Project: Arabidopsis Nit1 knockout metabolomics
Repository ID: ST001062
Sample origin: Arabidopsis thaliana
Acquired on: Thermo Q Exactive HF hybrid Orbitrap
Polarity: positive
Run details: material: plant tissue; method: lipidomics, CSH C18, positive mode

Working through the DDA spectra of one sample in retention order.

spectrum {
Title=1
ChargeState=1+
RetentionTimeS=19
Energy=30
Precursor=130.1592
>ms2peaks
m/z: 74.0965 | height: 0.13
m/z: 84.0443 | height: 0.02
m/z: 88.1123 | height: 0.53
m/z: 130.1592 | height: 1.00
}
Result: Ion formula C8H20N+; adduct and structure open. Class: Organonitrogen compounds.
Fragment ions: 74.0965: C4H12N+ (loss of C4H8); 88.1123: C5H14N+ (loss of C3H6); 130.1592: C8H20N+ (precursor)

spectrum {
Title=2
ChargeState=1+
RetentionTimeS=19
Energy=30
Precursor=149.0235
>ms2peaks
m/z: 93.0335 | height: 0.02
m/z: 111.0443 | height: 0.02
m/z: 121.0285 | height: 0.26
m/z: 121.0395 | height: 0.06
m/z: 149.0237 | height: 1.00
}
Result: Ion formula C8H5O3+; adduct and structure open.
Fragment ions: 93.0335: C6H5O+ (loss of C2O2); 121.0285: C7H5O2+ (loss of CO); 149.0237: C8H5O3+ (precursor)

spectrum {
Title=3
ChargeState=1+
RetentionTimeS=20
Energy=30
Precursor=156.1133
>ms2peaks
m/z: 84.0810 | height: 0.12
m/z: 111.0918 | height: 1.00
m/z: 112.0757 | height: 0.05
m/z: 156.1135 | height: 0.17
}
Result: Ion C7H14N3O+, likely [M+H]+ of C7H13N3O; structure open.
Fragment ions: 84.0810: C5H10N+ (loss of C2H4N2O); 111.0918: C6H11N2+ (loss of CH3NO); 112.0757: C6H10NO+ (loss of CH4N2); 156.1135: C7H14N3O+ (precursor)

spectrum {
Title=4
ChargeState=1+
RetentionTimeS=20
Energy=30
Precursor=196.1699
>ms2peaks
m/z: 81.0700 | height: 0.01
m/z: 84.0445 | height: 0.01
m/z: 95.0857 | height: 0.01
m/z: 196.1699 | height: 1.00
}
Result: Ion formula C12H22NO+; adduct and structure open.
Fragment ions: 81.0700: C6H9+ (loss of C6H13NO); 84.0445: C4H6NO+ (loss of C8H16); 95.0857: C7H11+ (loss of C5H11NO); 196.1699: C12H22NO+ (precursor)

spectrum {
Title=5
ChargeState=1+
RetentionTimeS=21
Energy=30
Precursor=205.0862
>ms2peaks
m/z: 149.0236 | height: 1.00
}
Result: Ion formula C12H13O3+; adduct and structure open.
Fragment ions: 149.0236: C8H5O3+ (loss of C4H8)

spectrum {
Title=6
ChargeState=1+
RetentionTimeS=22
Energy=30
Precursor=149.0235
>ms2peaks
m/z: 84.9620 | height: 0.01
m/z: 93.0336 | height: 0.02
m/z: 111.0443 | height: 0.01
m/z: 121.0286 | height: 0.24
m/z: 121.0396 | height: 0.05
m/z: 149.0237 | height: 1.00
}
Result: Ion formula C8H5O3+; adduct and structure open.
Fragment ions: 93.0336: C6H5O+ (loss of C2O2); 121.0286: C7H5O2+ (loss of CO); 149.0237: C8H5O3+ (precursor)

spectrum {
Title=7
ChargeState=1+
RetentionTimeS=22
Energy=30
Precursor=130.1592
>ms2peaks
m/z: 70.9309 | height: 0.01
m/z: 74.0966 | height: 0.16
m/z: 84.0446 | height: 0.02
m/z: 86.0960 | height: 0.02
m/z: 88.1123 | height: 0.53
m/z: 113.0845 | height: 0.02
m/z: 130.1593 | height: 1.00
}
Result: Ion formula C8H20N+; adduct and structure open.
Fragment ions: 74.0966: C4H12N+ (loss of C4H8); 88.1123: C5H14N+ (loss of C3H6); 130.1593: C8H20N+ (precursor)

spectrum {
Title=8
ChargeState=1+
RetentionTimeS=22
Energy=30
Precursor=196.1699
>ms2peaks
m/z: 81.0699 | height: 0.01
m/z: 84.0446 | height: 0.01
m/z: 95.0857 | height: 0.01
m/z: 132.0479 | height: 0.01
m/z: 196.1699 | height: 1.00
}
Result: Ion formula C12H22NO+; adduct and structure open.
Fragment ions: 81.0699: C6H9+ (loss of C6H13NO); 84.0446: C4H6NO+ (loss of C8H16); 95.0857: C7H11+ (loss of C5H11NO); 196.1699: C12H22NO+ (precursor)

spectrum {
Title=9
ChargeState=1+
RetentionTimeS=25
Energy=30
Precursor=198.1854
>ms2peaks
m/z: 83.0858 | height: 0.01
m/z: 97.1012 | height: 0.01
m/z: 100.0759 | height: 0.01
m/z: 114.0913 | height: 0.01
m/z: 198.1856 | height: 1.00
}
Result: Ion formula C12H24NO+; adduct and structure open.
Chance of each structure for C12H23NO [M+H]+: Azacyclotridecan-2-one, O=C1CCCCCCCCCCCN1 0.11; something else 0.89
Fragment ions: 83.0858: C6H11+ (loss of C6H13NO); 97.1012: C7H13+ (loss of C5H11NO); 100.0759: C5H10NO+ (loss of C7H14); 114.0913: C6H12NO+ (loss of C6H12); 198.1856: C12H24NO+ (precursor)

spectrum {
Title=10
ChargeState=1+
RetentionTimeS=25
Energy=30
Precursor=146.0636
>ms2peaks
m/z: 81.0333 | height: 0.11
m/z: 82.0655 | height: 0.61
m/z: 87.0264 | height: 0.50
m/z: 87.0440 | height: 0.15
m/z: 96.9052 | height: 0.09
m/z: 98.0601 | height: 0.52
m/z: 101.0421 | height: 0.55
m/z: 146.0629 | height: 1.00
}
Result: Ion formula C6H12NOS+; adduct and structure open.
Fragment ions: 81.0333: C5H5O+ (loss of CH7NS); 82.0655: C5H8N+ (loss of CH4OS); 87.0264: C4H7S+ (loss of C2H5NO); 98.0601: C5H8NO+ (loss of CH4S); 101.0421: C5H9S+ (loss of CH3NO); 146.0629: C6H12NOS+ (precursor)

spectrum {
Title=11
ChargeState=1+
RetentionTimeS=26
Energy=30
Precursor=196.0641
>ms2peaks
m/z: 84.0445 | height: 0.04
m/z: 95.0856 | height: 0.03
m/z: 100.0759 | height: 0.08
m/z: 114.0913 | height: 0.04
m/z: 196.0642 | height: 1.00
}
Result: [M+H]+ of C6H13NO4S: MES, O=S(=O)(O)CCN1CCOCC1.
Chance of each structure for C6H13NO4S [M+H]+: MES, O=S(=O)(O)CCN1CCOCC1 0.94; something else 0.06
Fragment ions: 84.0445: C4H6NO+ (loss of C2H8O3S); 100.0759: C5H10NO+ methylene-morpholinium; 114.0913: C6H12NO+ (loss of H2O3S); 196.0642: C6H14NO4S+ (precursor)

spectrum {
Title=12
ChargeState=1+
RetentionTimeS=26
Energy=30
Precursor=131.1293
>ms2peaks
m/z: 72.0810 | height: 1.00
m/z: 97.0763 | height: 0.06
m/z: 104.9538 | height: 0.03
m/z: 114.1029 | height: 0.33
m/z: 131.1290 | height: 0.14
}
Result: [M+H]+ of C5H14N4: Agmatine, N=C(N)NCCCCN. Class: Organonitrogen compounds.
Chance of each structure for C5H14N4 [M+H]+: Agmatine, N=C(N)NCCCCN 0.92; something else 0.08
Fragment ions: 72.0810: C4H10N+ (loss of CH5N3); 114.1029: C5H12N3+ (loss of NH3); 131.1290: C5H15N4+ (precursor)

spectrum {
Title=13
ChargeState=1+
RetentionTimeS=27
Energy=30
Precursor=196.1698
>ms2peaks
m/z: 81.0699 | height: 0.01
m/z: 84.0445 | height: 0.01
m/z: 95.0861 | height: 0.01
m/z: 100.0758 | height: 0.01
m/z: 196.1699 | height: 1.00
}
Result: Ion formula C12H22NO+; adduct and structure open.
Fragment ions: 81.0699: C6H9+ (loss of C6H13NO); 84.0445: C4H6NO+ (loss of C8H16); 95.0861: C7H11+ (loss of C5H11NO); 100.0758: C5H10NO+ (loss of C7H12); 196.1699: C12H22NO+ (precursor)

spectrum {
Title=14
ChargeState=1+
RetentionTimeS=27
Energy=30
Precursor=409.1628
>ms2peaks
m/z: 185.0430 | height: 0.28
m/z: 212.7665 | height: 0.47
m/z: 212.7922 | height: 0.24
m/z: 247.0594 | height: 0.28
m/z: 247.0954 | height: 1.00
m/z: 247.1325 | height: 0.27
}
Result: No annotation.

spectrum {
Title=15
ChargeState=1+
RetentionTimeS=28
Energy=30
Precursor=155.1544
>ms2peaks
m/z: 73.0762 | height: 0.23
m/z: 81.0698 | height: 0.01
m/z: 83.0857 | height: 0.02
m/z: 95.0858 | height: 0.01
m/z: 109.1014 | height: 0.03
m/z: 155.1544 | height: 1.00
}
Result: Ion C9H19N2+, likely [M+H]+ of C9H18N2; structure open.
Chance of each structure for C9H18N2 [M+H]+: 1-cyclohexylpyrazolidine, C1CCC(N2CCCN2)CC1 0.07; N'-cyclohexyl-N,N-dimethylmethanimidamide, CN(C)C=NC1CCCCC1 0.05; something else 0.88
Fragment ions: 73.0762: C3H9N2+ (loss of C6H10); 81.0698: C6H9+ (loss of C3H10N2); 83.0857: C6H11+ (loss of C3H8N2); 109.1014: C8H13+ (loss of CH6N2); 155.1544: C9H19N2+ (precursor)

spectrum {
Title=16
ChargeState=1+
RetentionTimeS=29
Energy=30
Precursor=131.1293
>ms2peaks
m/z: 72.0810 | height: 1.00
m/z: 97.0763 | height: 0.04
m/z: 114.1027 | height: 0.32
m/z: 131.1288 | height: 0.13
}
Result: [M+H]+ of C5H14N4: Agmatine, N=C(N)NCCCCN.
Chance of each structure for C5H14N4 [M+H]+: Agmatine, N=C(N)NCCCCN 0.93; something else 0.07
Fragment ions: 72.0810: C4H10N+ (loss of CH5N3); 114.1027: C5H12N3+ (loss of NH3); 131.1288: C5H15N4+ (precursor)

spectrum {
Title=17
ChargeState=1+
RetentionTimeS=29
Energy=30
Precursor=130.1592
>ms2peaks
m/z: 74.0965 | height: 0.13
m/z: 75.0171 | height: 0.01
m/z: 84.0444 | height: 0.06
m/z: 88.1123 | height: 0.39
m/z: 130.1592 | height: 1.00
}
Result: Ion formula C8H20N+; adduct and structure open. May be an in-source fragment.
Fragment ions: 74.0965: C4H12N+ (loss of C4H8); 88.1123: C5H14N+ (loss of C3H6); 130.1592: C8H20N+ (precursor)

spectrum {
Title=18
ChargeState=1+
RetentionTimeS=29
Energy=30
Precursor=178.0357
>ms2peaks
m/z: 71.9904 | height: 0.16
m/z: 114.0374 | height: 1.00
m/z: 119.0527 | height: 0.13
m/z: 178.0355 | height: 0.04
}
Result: Ion formula C6H12NOS2+; adduct and structure open. May be an in-source fragment.
Fragment ions: 71.9904: C2H2NS+ (loss of C4H10OS); 114.0374: C5H8NS+ (loss of CH4OS); 119.0527: C5H11OS+ (loss of CHNS); 178.0355: C6H12NOS2+ (precursor)

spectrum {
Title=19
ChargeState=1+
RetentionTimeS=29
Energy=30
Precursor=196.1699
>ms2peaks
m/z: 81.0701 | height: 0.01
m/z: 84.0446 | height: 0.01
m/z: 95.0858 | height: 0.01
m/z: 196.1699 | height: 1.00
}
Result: Ion formula C12H22NO+; adduct and structure open.
Fragment ions: 81.0701: C6H9+ (loss of C6H13NO); 84.0446: C4H6NO+ (loss of C8H16); 95.0858: C7H11+ (loss of C5H11NO); 196.1699: C12H22NO+ (precursor)

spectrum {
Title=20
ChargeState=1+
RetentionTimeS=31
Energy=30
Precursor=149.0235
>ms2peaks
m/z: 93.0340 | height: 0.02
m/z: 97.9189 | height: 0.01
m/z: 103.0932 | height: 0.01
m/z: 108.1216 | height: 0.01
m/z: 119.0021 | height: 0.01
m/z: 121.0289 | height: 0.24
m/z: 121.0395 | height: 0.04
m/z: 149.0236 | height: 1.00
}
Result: Ion formula C8H5O3+; adduct and structure open. May be an in-source fragment.
Fragment ions: 93.0340: C6H5O+ (loss of C2O2); 121.0289: C7H5O2+ (loss of CO); 149.0236: C8H5O3+ (precursor)

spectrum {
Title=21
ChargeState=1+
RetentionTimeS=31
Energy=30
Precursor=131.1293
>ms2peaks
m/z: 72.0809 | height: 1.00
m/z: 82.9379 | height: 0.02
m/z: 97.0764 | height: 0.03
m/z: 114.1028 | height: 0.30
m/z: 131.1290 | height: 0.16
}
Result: [M+H]+ of C5H14N4: Agmatine, N=C(N)NCCCCN.
Chance of each structure for C5H14N4 [M+H]+: Agmatine, N=C(N)NCCCCN 0.92; something else 0.08
Fragment ions: 72.0809: C4H10N+ (loss of CH5N3); 114.1028: C5H12N3+ (loss of NH3); 131.1290: C5H15N4+ (precursor)

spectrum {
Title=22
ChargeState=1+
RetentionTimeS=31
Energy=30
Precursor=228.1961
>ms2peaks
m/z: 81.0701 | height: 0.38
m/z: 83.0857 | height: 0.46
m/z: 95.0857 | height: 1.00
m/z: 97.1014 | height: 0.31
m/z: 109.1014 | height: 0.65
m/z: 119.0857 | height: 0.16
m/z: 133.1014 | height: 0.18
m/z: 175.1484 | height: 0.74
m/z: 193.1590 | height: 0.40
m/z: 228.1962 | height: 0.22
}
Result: Ion formula C13H26NO2+; adduct and structure open.
Fragment ions: 81.0701: C6H9+ (loss of C7H17NO2); 83.0857: C6H11+ (loss of C7H15NO2); 95.0857: C7H11+ (loss of C6H15NO2); 97.1014: C7H13+ (loss of C6H13NO2); 109.1014: C8H13+ (loss of C5H13NO2); 119.0857: C9H11+ (loss of C4H15NO2); 133.1014: C10H13+ (loss of C3H13NO2); 175.1484: C13H19+ (loss of 2 H2O + NH3); 193.1590: C13H21O+ (loss of H2O + NH3); 228.1962: C13H26NO2+ (precursor)

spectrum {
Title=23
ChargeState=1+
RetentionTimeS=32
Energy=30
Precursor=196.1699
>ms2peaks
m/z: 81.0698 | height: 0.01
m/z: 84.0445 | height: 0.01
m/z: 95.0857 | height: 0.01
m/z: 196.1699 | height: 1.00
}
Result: Ion formula C12H22NO+; adduct and structure open.
Fragment ions: 81.0698: C6H9+ (loss of C6H13NO); 84.0445: C4H6NO+ (loss of C8H16); 95.0857: C7H11+ (loss of C5H11NO); 196.1699: C12H22NO+ (precursor)

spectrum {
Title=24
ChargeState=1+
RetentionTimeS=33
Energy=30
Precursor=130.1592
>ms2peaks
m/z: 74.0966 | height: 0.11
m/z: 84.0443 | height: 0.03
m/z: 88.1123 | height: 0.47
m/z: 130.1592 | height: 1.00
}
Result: Ion formula C8H20N+; adduct and structure open. May be an in-source fragment.
Fragment ions: 74.0966: C4H12N+ (loss of C4H8); 88.1123: C5H14N+ (loss of C3H6); 130.1592: C8H20N+ (precursor)

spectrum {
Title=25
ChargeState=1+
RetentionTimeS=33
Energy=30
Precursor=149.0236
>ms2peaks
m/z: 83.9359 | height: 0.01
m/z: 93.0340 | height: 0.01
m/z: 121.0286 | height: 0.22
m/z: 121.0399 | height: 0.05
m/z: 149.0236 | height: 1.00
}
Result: Ion formula C8H5O3+; adduct and structure open.
Fragment ions: 93.0340: C6H5O+ (loss of C2O2); 121.0286: C7H5O2+ (loss of CO); 149.0236: C8H5O3+ (precursor)

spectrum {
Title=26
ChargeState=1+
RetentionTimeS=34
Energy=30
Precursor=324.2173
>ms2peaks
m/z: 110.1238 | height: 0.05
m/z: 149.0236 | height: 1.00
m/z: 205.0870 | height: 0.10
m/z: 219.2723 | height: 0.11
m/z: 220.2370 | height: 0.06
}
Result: Ion formula C18H30NO4+; adduct and structure open.
Chance of each structure for C18H26O4 [M+NH4]+: Dipentyl phthalate, CCCCCOC(=O)c1ccccc1C(=O)OCCCCC 0.10; something else 0.90
Fragment ions: 149.0236: C8H5O3+ (loss of C10H25NO)

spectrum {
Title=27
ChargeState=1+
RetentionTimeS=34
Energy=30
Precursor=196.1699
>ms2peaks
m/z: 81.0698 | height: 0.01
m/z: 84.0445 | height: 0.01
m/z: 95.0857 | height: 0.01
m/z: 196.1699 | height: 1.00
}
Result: Ion formula C12H22NO+; adduct and structure open.
Fragment ions: 81.0698: C6H9+ (loss of C6H13NO); 84.0445: C4H6NO+ (loss of C8H16); 95.0857: C7H11+ (loss of C5H11NO); 196.1699: C12H22NO+ (precursor)

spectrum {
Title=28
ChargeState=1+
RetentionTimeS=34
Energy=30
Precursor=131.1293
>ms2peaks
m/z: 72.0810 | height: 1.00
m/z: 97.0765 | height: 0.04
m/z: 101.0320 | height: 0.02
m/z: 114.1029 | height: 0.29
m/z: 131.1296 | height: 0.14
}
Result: [M+H]+ of C5H14N4: Agmatine, N=C(N)NCCCCN.
Chance of each structure for C5H14N4 [M+H]+: Agmatine, N=C(N)NCCCCN 0.92; something else 0.08
Fragment ions: 72.0810: C4H10N+ (loss of CH5N3); 114.1029: C5H12N3+ (loss of NH3); 131.1296: C5H15N4+ (precursor)

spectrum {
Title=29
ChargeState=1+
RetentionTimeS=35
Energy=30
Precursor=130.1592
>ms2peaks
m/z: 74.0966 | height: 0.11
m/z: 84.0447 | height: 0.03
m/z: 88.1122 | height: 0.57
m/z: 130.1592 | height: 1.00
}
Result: Ion formula C8H20N+; adduct and structure open. Class: Organonitrogen compounds. May be an in-source fragment.
Fragment ions: 74.0966: C4H12N+ (loss of C4H8); 88.1122: C5H14N+ (loss of C3H6); 130.1592: C8H20N+ (precursor)

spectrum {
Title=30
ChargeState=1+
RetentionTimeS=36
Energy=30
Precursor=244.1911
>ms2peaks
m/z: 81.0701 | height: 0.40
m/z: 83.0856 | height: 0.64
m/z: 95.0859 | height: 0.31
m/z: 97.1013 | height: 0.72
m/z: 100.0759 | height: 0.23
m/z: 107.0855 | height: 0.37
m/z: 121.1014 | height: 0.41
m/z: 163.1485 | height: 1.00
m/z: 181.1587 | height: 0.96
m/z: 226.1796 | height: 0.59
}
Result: Ion formula C13H26NO3+; adduct and structure open.
Fragment ions: 81.0701: C6H9+ (loss of C7H17NO3); 83.0856: C6H11+ (loss of C7H15NO3); 95.0859: C7H11+ (loss of C6H15NO3); 97.1013: C7H13+ (loss of C6H13NO3); 100.0759: C5H10NO+ (loss of C8H16O2); 107.0855: C8H11+ (loss of C5H15NO3); 163.1485: C12H19+ (loss of CH7NO3); 181.1587: C12H21O+ (loss of CH5NO2); 226.1796: C13H24NO2+ (loss of H2O)
